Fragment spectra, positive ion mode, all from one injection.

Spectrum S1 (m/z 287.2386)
107.085:17[C8H11+ loss of C12H20O] 115.841:8 119.087:9[C9H11+ loss of C11H20O] 121.098:13 123.117:9[C9H15+ loss of C11H16O] 131.087:8[C10H11+ loss of C10H20O] 133.100:14[C10H13+ loss of C10H18O] 142.078:9 145.102:10[C11H13+ loss of C9H18O] 147.115:14 149.132:13[C11H17+ loss of C9H14O] 157.101:9[C12H13+ loss of C8H18O] 159.114:11 161.128:14 163.148:9[C12H19+ loss of C8H12O] 170.108:8 171.112:9 173.130:18 175.150:26[C13H19+ loss of C7H12O] 183.117:7 185.128:12 199.150:16[C15H19+ loss of C5H12O] 201.162:11[C15H21+ loss of C5H10O] 203.178:10[C15H23+ loss of C5H8O] 207.173:14[C14H23O+ loss of C6H8] 213.165:17[C16H21+ loss of C4H10O] 215.179:30[C16H23+ loss of C4H8O] 227.176:13 239.201:12 241.195:8[C18H25+ loss of C2H6O] 243.205:12 245.185:10 267.159:9 269.225:100[C20H29+ loss of H2O] 270.230:23 287.236:73[C20H31O+ precursor]
Interpretation: Ion formula C20H31O+; adduct and structure open. Confidence 0.99. tR 7.6 min.

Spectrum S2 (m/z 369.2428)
107.084:2 119.087:1 133.100:2 135.116:2 145.100:1 149.133:1 161.131:2 171.115:1 173.130:1 175.154:1 185.132:2 213.162:2 227.177:1 229.195:1 241.195:1 269.226:5 270.230:2 287.236:5 309.219:100[C20H30NaO+ loss of C2H4O2] 310.222:21 311.225:2 350.242:1 353.242:2 367.224:4 369.241:10[C22H34NaO3+ precursor]
Interpretation: Ion C22H34NaO3+, likely [M+Na]+ of C22H34O3; structure open. Confidence 0.95. tR 7.7 min.

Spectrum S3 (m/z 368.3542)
91.051:5 101.058:5[C5H9O2+] 173.120:4 184.894:4 185.856:5 186.886:4 245.069:5 252.870:6 253.871:5 272.755:4 280.075:4 282.315:92[C19H40N+ loss of C4H6O2] 283.318:20 284.325:3 294.294:5 298.310:7[C19H40NO+ loss of C4H6O] 300.927:4 301.103:5 302.182:4 308.331:9[C21H42N+ loss of C2H4O2] 309.220:5 324.328:7[C21H42NO+ loss of C2H4O] 326.342:51[C21H44NO+ loss of C2H2O] 327.344:9 328.347:10 343.129:6 352.354:4 359.362:6 366.132:4 366.174:5 366.322:5 366.376:5 368.353:100[C23H46NO2+ precursor]
Interpretation: Ion formula C23H46NO2+; adduct and structure open. Confidence 0.99. tR 11.3 min.

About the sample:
Sample origin: Cyanobacteria
Instrument: maXis
Preparation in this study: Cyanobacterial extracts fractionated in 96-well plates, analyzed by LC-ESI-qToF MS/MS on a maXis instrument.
Sample: method: LC-ESI-qToF MS/MS, maXis
Title: Cyanobacteria
Accession: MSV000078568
